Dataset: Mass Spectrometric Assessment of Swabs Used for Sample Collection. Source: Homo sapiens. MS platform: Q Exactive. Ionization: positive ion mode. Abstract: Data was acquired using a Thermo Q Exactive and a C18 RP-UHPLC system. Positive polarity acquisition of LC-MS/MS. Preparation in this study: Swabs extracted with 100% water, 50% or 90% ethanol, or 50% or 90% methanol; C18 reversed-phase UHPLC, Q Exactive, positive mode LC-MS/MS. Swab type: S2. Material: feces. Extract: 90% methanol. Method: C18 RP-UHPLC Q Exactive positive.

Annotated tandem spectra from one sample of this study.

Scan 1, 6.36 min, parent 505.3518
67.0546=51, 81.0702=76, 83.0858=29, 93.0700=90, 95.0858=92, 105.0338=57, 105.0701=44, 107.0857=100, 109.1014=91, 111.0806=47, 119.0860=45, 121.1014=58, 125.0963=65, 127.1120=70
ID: Formula C30H48O6 ([M+H]+), rings plus double bonds: 7. No structure assigned.
Peak formulas, by exact mass: m/z 67.0546 C5H7+; m/z 81.0702 C6H9+; m/z 83.0858 C6H11+; m/z 93.0700 C7H9+; m/z 95.0858 C7H11+; m/z 105.0338 C7H5O+; m/z 105.0701 C8H9+; m/z 107.0857 C8H11+; m/z 109.1014 C8H13+; m/z 111.0806 C7H11O+; m/z 119.0860 C9H11+; m/z 121.1014 C9H13+; m/z 125.0963 C8H13O+; m/z 127.1120 C8H15O+

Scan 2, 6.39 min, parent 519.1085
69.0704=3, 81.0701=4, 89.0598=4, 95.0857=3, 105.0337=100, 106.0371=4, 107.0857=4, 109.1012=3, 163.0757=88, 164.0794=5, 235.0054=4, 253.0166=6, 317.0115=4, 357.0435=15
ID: Unknown.

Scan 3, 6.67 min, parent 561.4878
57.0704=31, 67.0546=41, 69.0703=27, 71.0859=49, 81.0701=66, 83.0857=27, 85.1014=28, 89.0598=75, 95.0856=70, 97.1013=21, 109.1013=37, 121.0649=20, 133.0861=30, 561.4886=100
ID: Tentative composition C36H65O4+.
Peak formulas, by exact mass: m/z 57.0704 C4H9+; m/z 67.0546 C5H7+; m/z 69.0703 C5H9+; m/z 71.0859 C5H11+; m/z 81.0701 C6H9+; m/z 83.0857 C6H11+; m/z 85.1014 C6H13+; m/z 95.0856 C7H11+; m/z 97.1013 C7H13+; m/z 109.1013 C8H13+; m/z 121.0649 C8H9O+; m/z 561.4886 precursor

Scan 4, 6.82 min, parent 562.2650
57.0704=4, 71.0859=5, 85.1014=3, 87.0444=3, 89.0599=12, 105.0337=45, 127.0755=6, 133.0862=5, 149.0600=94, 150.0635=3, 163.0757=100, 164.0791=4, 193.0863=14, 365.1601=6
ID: Likely formula C29H36O10 ([M+NH4]+, ion C29H40NO10+).
Peak formulas, by exact mass: m/z 57.0704 C4H9+; m/z 71.0859 C5H11+; m/z 89.0599 C4H9O2+; m/z 105.0337 C7H5O+; m/z 127.0755 C7H11O2+; m/z 133.0862 C6H13O3+; m/z 149.0600 C9H9O2+; m/z 163.0757 C10H11O2+; m/z 193.0863 C11H13O3+; m/z 365.1601 C19H25O7+

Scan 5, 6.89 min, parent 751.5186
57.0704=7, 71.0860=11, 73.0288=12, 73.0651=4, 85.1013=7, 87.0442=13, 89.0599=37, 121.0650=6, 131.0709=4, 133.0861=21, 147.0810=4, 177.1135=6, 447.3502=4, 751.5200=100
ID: Likely formula C37H76O13 ([M+Na]+, ion C37H76NaO13+). Another ion of the same compound would help confirm this.
Peak formulas, by exact mass: m/z 57.0704 C4H9+; m/z 71.0860 C5H11+; m/z 73.0288 C3H5O2+; m/z 73.0651 C4H9O+; m/z 85.1013 C6H13+; m/z 87.0442 C4H7O2+; m/z 89.0599 C4H9O2+; m/z 121.0650 C8H9O+; m/z 131.0709 C6H11O3+; m/z 133.0861 C6H13O3+; m/z 147.0810 C10H11O+; m/z 751.5200 precursor

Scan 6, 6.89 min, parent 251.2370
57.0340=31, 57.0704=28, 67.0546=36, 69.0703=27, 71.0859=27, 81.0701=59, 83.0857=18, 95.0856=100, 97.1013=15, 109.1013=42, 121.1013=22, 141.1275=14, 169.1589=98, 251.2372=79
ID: The ion is C17H31O+.
Peak formulas, by exact mass: m/z 57.0340 C3H5O+; m/z 57.0704 C4H9+; m/z 67.0546 C5H7+; m/z 69.0703 C5H9+; m/z 71.0859 C5H11+; m/z 81.0701 C6H9+; m/z 83.0857 C6H11+; m/z 95.0856 C7H11+; m/z 97.1013 C7H13+; m/z 109.1013 C8H13+; m/z 121.1013 C9H13+; m/z 141.1275 C9H17O+; m/z 169.1589 C11H21O+ (loss of C6H10); m/z 251.2372 precursor

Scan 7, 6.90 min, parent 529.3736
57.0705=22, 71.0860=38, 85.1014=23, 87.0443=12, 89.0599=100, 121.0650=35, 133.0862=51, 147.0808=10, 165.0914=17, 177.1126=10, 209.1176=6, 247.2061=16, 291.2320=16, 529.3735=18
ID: Likely formula C29H52O8 ([M+H]+, ion C29H53O8+). Likely class: Phenol ethers.
Candidates for C29H52O8 [M+H]+, with the chance of each: CCCCCCCCCc1ccc(OCCOCCOCCOCCOCCOCCOCCO)cc1 (0.43); CCCCCCC(C)(C)c1ccc(OCCOCCOCCOCCOCCOCCOCCO)cc1 (0.05); CCCCCCCCCc1ccccc1OCCOCCOCCOCCOCCOCCOCCO (0.03); not listed (0.49)
Peak formulas, by exact mass: m/z 57.0705 C4H9+; m/z 71.0860 C5H11+; m/z 85.1014 C6H13+; m/z 87.0443 C4H7O2+; m/z 121.0650 C8H9O+; m/z 147.0808 C10H11O+; m/z 165.0914 C10H13O2+; m/z 209.1176 C12H17O3+; m/z 247.2061 C17H27O+; m/z 291.2320 C19H31O2+; m/z 529.3735 precursor

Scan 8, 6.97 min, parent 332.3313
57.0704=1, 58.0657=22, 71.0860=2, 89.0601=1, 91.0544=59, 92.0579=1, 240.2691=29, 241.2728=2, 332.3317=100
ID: The ion is C23H42N+.
Peak formulas, by exact mass: m/z 58.0657 C3H8N+; m/z 91.0544 C7H7+; m/z 240.2691 C16H34N+ (loss of C7H8); m/z 332.3317 precursor

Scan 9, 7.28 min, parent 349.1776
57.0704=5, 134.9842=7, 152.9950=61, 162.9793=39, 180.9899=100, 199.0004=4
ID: The ion is C16H30O6P+. Another ion of the same compound would help confirm this.
Peak formulas, by exact mass: m/z 57.0704 C4H9+; m/z 134.9842 C3H4O4P+; m/z 152.9950 C3H6O5P+; m/z 162.9793 C4H4O5P+; m/z 180.9899 C4H6O6P+

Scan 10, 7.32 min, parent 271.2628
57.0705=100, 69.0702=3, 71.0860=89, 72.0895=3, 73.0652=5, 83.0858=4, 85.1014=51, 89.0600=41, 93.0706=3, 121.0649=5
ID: Likely formula C17H34O2 ([M+H]+, ion C17H35O2+).
Candidates for C17H34O2 [M+H]+, with the chance of each: CC(C)CCCCCCCCCCOC(=O)C(C)C (in silico) (0.04); tridecyl 2-methylpropanoate, CCCCCCCCCCCCCOC(=O)C(C)C (0.04); not listed (0.92)
Peak formulas, by exact mass: m/z 57.0705 C4H9+; m/z 71.0860 C5H11+; m/z 73.0652 C4H9O+; m/z 85.1014 C6H13+

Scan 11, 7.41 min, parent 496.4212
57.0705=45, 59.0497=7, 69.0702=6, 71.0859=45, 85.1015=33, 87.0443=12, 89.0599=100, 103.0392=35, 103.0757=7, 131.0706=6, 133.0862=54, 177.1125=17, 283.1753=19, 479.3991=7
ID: Likely formula C26H54O7 ([M+NH4]+, ion C26H58NO7+).
Candidates for C26H54O7 [M+NH4]+, with the chance of each: 3,6,9,12,15,18-Hexaoxadotriacontan-1-ol, CCCCCCCCCCCCCCOCCOCCOCCOCCOCCOCCO (0.48); not listed (0.52)
Peak formulas, by exact mass: m/z 57.0705 C4H9+; m/z 59.0497 C3H7O+; m/z 69.0702 C5H9+; m/z 71.0859 C5H11+; m/z 85.1015 C6H13+; m/z 87.0443 C4H7O2+; m/z 103.0392 C4H7O3+; m/z 103.0757 C5H11O2+; m/z 131.0706 C6H11O3+; m/z 283.1753 C12H27O7+

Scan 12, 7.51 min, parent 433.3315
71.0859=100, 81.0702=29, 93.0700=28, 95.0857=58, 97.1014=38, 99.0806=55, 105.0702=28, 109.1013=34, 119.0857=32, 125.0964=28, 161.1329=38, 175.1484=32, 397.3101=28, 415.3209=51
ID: The ion is C27H45O4+.
Peak formulas, by exact mass: m/z 71.0859 C5H11+; m/z 81.0702 C6H9+; m/z 93.0700 C7H9+; m/z 95.0857 C7H11+; m/z 97.1014 C7H13+; m/z 99.0806 C6H11O+; m/z 105.0702 C8H9+; m/z 109.1013 C8H13+; m/z 119.0857 C9H11+; m/z 125.0964 C8H13O+; m/z 161.1329 C12H17+; m/z 175.1484 C13H19+; m/z 397.3101 C27H41O2+ (loss of 2 H2O); m/z 415.3209 C27H43O3+ (loss of H2O)

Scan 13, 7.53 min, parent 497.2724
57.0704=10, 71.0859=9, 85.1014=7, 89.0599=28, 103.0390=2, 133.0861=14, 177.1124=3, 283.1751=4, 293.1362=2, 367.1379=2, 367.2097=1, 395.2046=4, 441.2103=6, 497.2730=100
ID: Likely formula C24H42O9 ([M+Na]+, ion C24H42NaO9+).
Peak formulas, by exact mass: m/z 57.0704 C4H9+; m/z 71.0859 C5H11+; m/z 85.1014 C6H13+; m/z 89.0599 C4H9O2+; m/z 103.0390 C4H7O3+; m/z 133.0861 C6H13O3+; m/z 177.1124 C8H17O4+; m/z 283.1751 C12H27O7+; m/z 293.1362 C14H22NaO5+; m/z 367.1379 C16H24NaO8+; m/z 367.2097 C18H32NaO6+; m/z 395.2046 C19H32NaO7+; m/z 441.2103 C20H34NaO9+ (loss of C4H8); m/z 497.2730 precursor

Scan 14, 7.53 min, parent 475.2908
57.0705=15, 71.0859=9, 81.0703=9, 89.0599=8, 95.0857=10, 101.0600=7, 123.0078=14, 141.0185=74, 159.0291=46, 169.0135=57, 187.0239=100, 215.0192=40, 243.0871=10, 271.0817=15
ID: Likely formula C24H42O9 ([M+H]+, ion C24H43O9+).
Peak formulas, by exact mass: m/z 57.0705 C4H9+; m/z 71.0859 C5H11+; m/z 81.0703 C6H9+; m/z 89.0599 C4H9O2+; m/z 95.0857 C7H11+; m/z 101.0600 C5H9O2+; m/z 141.0185 C6H5O4+; m/z 159.0291 C6H7O5+; m/z 169.0135 C7H5O5+; m/z 187.0239 C7H7O6+; m/z 215.0192 C8H7O7+; m/z 243.0871 C11H15O6+

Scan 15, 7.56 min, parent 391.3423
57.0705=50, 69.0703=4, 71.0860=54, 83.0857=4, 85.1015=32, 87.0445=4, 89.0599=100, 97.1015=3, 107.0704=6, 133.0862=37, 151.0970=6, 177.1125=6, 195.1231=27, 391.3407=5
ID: The ion is C22H47O5+.
Peak formulas, by exact mass: m/z 57.0705 C4H9+; m/z 71.0860 C5H11+; m/z 85.1015 C6H13+; m/z 87.0445 C4H7O2+; m/z 107.0704 C4H11O3+; m/z 151.0970 C6H15O4+; m/z 195.1231 C8H19O5+; m/z 391.3407 precursor

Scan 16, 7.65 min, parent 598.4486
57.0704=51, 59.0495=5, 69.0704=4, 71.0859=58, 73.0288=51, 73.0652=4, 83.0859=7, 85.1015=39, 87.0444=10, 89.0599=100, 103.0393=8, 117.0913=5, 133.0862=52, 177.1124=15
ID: Likely formula C30H60O10 ([M+NH4]+, ion C30H64NO10+).
Candidates for C30H60O10 [M+NH4]+, with the chance of each: CCCCCCCCCCCCCOCCOCCOCCOCCOCCOCCOCCOCCOC=O (in silico) (0.18); CCCCCCCCCCCCCOCCOCCOCCOCCOCCOCCOCCOCCC(=O)O (0.04); not listed (0.78)
Peak formulas, by exact mass: m/z 57.0704 C4H9+; m/z 59.0495 C3H7O+; m/z 71.0859 C5H11+; m/z 73.0288 C3H5O2+; m/z 73.0652 C4H9O+; m/z 83.0859 C6H11+; m/z 85.1015 C6H13+; m/z 87.0444 C4H7O2+; m/z 89.0599 C4H9O2+; m/z 103.0393 C4H7O3+; m/z 117.0913 C6H13O2+; m/z 133.0862 C6H13O3+; m/z 177.1124 C8H17O4+

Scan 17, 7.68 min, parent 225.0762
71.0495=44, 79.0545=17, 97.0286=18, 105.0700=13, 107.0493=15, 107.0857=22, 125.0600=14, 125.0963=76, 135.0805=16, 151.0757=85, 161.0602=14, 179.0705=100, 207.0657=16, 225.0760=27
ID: The ion is C11H13O5+.
Peak formulas, by exact mass: m/z 71.0495 C4H7O+; m/z 79.0545 C6H7+; m/z 97.0286 C5H5O2+; m/z 105.0700 C8H9+; m/z 107.0493 C7H7O+; m/z 107.0857 C8H11+; m/z 125.0600 C7H9O2+; m/z 125.0963 C8H13O+ (loss of C3O4); m/z 135.0805 C9H11O+ (loss of C2H2O4); m/z 151.0757 C9H11O2+ (loss of C2H2O3); m/z 161.0602 C10H9O2+ (loss of CH2O2 + H2O); m/z 179.0705 C10H11O3+ (loss of CH2O2); m/z 207.0657 C11H11O4+ (loss of H2O); m/z 225.0760 precursor

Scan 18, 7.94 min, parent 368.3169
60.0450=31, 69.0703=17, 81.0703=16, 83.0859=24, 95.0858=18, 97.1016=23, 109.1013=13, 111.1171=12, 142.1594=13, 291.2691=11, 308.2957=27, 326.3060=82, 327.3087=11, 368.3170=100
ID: Tentative composition C22H42NO3+.
Peak formulas, by exact mass: m/z 60.0450 C2H6NO+; m/z 69.0703 C5H9+; m/z 81.0703 C6H9+; m/z 83.0859 C6H11+; m/z 95.0858 C7H11+; m/z 97.1016 C7H13+; m/z 109.1013 C8H13+; m/z 111.1171 C8H15+; m/z 142.1594 C9H20N+; m/z 291.2691 C20H35O+ (loss of C2H7NO2); m/z 308.2957 C20H38NO+ (loss of C2H4O2); m/z 326.3060 C20H40NO2+ (loss of C2H2O); m/z 368.3170 precursor

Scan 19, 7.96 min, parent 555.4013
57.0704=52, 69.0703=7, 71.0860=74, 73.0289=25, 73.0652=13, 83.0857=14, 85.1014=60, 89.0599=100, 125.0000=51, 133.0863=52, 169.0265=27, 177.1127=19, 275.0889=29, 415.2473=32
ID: Likely formula C28H59O8P ([M+H]+, ion C28H60O8P+).
Candidates for C28H59O8P [M+H]+, with the chance of each: bis[2-(2-decoxyethoxy)ethyl] hydrogen phosphate, CCCCCCCCCCOCCOCCOP(=O)(O)OCCOCCOCCCCCCCCCC (0.44); CCCCCCCCCCCCCCCCCCCCOCCOCCOCCOCCOP(=O)(O)O (0.06); not listed (0.50)
Peak formulas, by exact mass: m/z 57.0704 C4H9+; m/z 69.0703 C5H9+; m/z 71.0860 C5H11+; m/z 73.0289 C3H5O2+; m/z 73.0652 C4H9O+; m/z 83.0857 C6H11+; m/z 85.1014 C6H13+; m/z 125.0000 C2H6O4P+; m/z 169.0265 C4H10O5P+; m/z 275.0889 C8H20O8P+; m/z 415.2473 C18H40O8P+

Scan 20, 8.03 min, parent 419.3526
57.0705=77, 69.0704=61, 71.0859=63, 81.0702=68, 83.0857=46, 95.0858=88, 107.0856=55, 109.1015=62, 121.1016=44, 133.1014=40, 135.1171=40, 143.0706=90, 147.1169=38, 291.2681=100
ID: The ion is C27H47O3+.
Peak formulas, by exact mass: m/z 57.0705 C4H9+; m/z 69.0704 C5H9+; m/z 71.0859 C5H11+; m/z 81.0702 C6H9+; m/z 83.0857 C6H11+; m/z 95.0858 C7H11+; m/z 107.0856 C8H11+; m/z 109.1015 C8H13+; m/z 121.1016 C9H13+; m/z 133.1014 C10H13+; m/z 135.1171 C10H15+; m/z 143.0706 C7H11O3+; m/z 147.1169 C11H15+; m/z 291.2681 C20H35O+

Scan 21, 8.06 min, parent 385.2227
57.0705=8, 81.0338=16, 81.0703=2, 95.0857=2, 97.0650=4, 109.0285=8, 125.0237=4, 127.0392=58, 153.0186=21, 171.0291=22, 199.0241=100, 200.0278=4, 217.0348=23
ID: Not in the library, but it fragments like Dodecyl gallate (CCCCCCCCCCCCOC(=O)c1cc(O)c(O)c(O)c1) offset by +46.0055 = +CH2O2. Formula C20H32O7, [M+H]+. The formula is firmer than the structure.
Peak formulas, by exact mass: m/z 57.0705 C4H9+; m/z 81.0338 C5H5O+; m/z 81.0703 C6H9+; m/z 95.0857 C7H11+; m/z 109.0285 C6H5O2+; m/z 125.0237 C6H5O3+; m/z 127.0392 C6H7O3+; m/z 153.0186 C7H5O4+; m/z 171.0291 C7H7O5+; m/z 199.0241 C8H7O6+; m/z 217.0348 C8H9O7+

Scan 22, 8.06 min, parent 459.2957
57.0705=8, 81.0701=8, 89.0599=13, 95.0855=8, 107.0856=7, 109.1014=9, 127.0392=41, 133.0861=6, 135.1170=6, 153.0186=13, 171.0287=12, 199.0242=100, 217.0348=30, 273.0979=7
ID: Likely formula C24H42O8 ([M+H]+, ion C24H43O8+). Likely class: Carboxylic acids and derivatives.
Candidates for C24H42O8 [M+H]+, with the chance of each: tetrabutyl butane-1,2,3,4-tetracarboxylate, CCCCOC(=O)CC(C(=O)OCCCC)C(CC(=O)OCCCC)C(=O)OCCCC (0.37); tetrakis(2-methylpropyl) butane-1,2,3,4-tetracarboxylate, CC(C)COC(=O)CC(C(=O)OCC(C)C)C(CC(=O)OCC(C)C)C(=O)OCC(C)C (0.13); tetrabutan-2-yl butane-1,2,3,4-tetracarboxylate, CCC(C)OC(=O)CC(C(=O)OC(C)CC)C(CC(=O)OC(C)CC)C(=O)OC(C)CC (0.04); tetratert-butyl butane-1,2,3,4-tetracarboxylate, CC(C)(C)OC(=O)CC(C(=O)OC(C)(C)C)C(CC(=O)OC(C)(C)C)C(=O)OC(C)(C)C (0.03); not listed (0.43)
Peak formulas, by exact mass: m/z 57.0705 C4H9+; m/z 81.0701 C6H9+; m/z 89.0599 C4H9O2+; m/z 95.0855 C7H11+; m/z 107.0856 C8H11+; m/z 109.1014 C8H13+; m/z 127.0392 C6H7O3+; m/z 133.0861 C6H13O3+; m/z 135.1170 C10H15+; m/z 153.0186 C7H5O4+; m/z 171.0287 C7H7O5+; m/z 199.0242 C8H7O6+; m/z 217.0348 C8H9O7+; m/z 273.0979 C12H17O7+

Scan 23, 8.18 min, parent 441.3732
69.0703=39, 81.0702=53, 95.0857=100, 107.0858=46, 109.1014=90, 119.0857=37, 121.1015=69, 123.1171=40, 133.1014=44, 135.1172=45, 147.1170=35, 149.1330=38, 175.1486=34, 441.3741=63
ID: Likely formula C30H48O2 ([M+H]+, ion C30H49O2+). Likely class: Prenol lipids.
Candidates for C30H48O2 [M+H]+, with the chance of each: allobetulone, CC1(C)CCC23CCC4(C)C(CCC5C6(C)CCC(=O)C(C)(C)C6CCC54C)C2C1OC3 (0.08); Canophyllal, CC1C(=O)CCC2C1(C)CCC1C2(C)CCC2(C)C3CC(C)(C)CCC3(C=O)CCC12C (0.06); not listed (0.86)
Peak formulas, by exact mass: m/z 69.0703 C5H9+; m/z 81.0702 C6H9+; m/z 95.0857 C7H11+; m/z 107.0858 C8H11+; m/z 109.1014 C8H13+; m/z 119.0857 C9H11+; m/z 121.1015 C9H13+; m/z 123.1171 C9H15+; m/z 133.1014 C10H13+; m/z 135.1172 C10H15+; m/z 147.1170 C11H15+; m/z 149.1330 C11H17+; m/z 175.1486 C13H19+; m/z 441.3741 precursor

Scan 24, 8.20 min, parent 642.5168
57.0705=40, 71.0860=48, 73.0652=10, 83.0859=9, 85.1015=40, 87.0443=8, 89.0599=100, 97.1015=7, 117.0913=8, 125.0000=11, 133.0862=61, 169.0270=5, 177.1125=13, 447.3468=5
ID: Likely formula C33H68O10 ([M+NH4]+, ion C33H72NO10+).
Candidates for C33H68O10 [M+NH4]+, with the chance of each: CCCCCCCCCCCCCCCOCCOCCOCCOCCOCCOCCOCCOCCOCCO (0.30); not listed (0.70)
Peak formulas, by exact mass: m/z 57.0705 C4H9+; m/z 71.0860 C5H11+; m/z 73.0652 C4H9O+; m/z 83.0859 C6H11+; m/z 85.1015 C6H13+; m/z 87.0443 C4H7O2+; m/z 89.0599 C4H9O2+; m/z 97.1015 C7H13+; m/z 117.0913 C6H13O2+; m/z 133.0862 C6H13O3+; m/z 177.1125 C8H17O4+

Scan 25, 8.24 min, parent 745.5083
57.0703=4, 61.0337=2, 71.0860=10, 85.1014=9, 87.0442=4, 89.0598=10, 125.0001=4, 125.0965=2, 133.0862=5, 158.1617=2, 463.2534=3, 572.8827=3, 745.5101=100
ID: Likely formula C38H74O12 ([M+Na]+, ion C38H74NaO12+). Another ion of the same compound would help confirm this.
Peak formulas, by exact mass: m/z 57.0703 C4H9+; m/z 71.0860 C5H11+; m/z 85.1014 C6H13+; m/z 87.0442 C4H7O2+; m/z 89.0598 C4H9O2+; m/z 125.0965 C8H13O+; m/z 133.0862 C6H13O3+; m/z 745.5101 precursor

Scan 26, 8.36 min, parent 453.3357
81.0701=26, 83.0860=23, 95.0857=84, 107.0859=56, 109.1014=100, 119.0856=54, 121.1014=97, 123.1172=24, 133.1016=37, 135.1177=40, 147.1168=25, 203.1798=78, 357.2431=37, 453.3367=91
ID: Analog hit: Beta-Boswellic acid | CC1CCC2(C)CCC3(C)C(=CCC4C5(C)CCC(O)C(C)(C(=O)O)C5CCC43C)C2C1C | [M+H-H2O]+ | delta +13.9793 | +O -H2. That gives C30H45O3+. Reads as CH2 oxidized to a carbonyl. The scaffold is a hypothesis.
Peak formulas, by exact mass: m/z 81.0701 C6H9+; m/z 83.0860 C6H11+; m/z 95.0857 C7H11+; m/z 107.0859 C8H11+; m/z 109.1014 C8H13+; m/z 119.0856 C9H11+; m/z 121.1014 C9H13+; m/z 123.1172 C9H15+; m/z 133.1016 C10H13+; m/z 135.1177 C10H15+; m/z 147.1168 C11H15+; m/z 203.1798 C15H23+; m/z 357.2431 C23H33O3+ (loss of C7H12); m/z 453.3367 precursor

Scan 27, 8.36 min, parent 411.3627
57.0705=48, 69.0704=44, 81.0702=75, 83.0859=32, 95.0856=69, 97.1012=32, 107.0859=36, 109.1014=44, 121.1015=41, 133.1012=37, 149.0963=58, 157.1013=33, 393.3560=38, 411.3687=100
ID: No confident match or formula.

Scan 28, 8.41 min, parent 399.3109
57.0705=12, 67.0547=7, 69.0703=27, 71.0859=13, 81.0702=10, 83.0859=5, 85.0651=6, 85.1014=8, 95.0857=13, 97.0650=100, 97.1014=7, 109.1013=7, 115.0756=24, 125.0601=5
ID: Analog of aminoadipic acid-C16:0 (CCCCCCCCCCCCCCCC(=O)NC(CCCC(=O)O)C(=O)O); mass difference -0.9952, +CH -N. Ion C23H43O5+, neutral C23H42O5. The link is tentative.
Peak formulas, by exact mass: m/z 57.0705 C4H9+; m/z 67.0547 C5H7+; m/z 69.0703 C5H9+; m/z 71.0859 C5H11+; m/z 81.0702 C6H9+; m/z 83.0859 C6H11+; m/z 85.1014 C6H13+; m/z 95.0857 C7H11+; m/z 97.0650 C6H9O+; m/z 97.1014 C7H13+; m/z 109.1013 C8H13+; m/z 115.0756 C6H11O2+

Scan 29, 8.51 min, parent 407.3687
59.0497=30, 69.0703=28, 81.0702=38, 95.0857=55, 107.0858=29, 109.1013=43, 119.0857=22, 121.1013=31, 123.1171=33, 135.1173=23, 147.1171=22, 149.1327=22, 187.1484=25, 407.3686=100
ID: The ion is C30H47+.
Peak formulas, by exact mass: m/z 69.0703 C5H9+; m/z 81.0702 C6H9+; m/z 95.0857 C7H11+; m/z 107.0858 C8H11+; m/z 109.1013 C8H13+; m/z 119.0857 C9H11+; m/z 121.1013 C9H13+; m/z 123.1171 C9H15+; m/z 135.1173 C10H15+; m/z 147.1171 C11H15+; m/z 149.1327 C11H17+; m/z 187.1484 C14H19+; m/z 407.3686 precursor

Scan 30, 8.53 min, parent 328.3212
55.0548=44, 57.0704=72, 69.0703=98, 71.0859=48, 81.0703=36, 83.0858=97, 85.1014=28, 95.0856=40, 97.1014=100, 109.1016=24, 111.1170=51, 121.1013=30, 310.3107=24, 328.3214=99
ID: The ion is C20H42NO2+. Likely class: Fatty Acyls.
Peak formulas, by exact mass: m/z 55.0548 C4H7+; m/z 57.0704 C4H9+; m/z 69.0703 C5H9+; m/z 71.0859 C5H11+; m/z 81.0703 C6H9+; m/z 83.0858 C6H11+; m/z 85.1014 C6H13+; m/z 95.0856 C7H11+; m/z 97.1014 C7H13+; m/z 109.1016 C8H13+; m/z 111.1170 C8H15+; m/z 121.1013 C9H13+; m/z 310.3107 C20H40NO+ (loss of H2O); m/z 328.3214 precursor
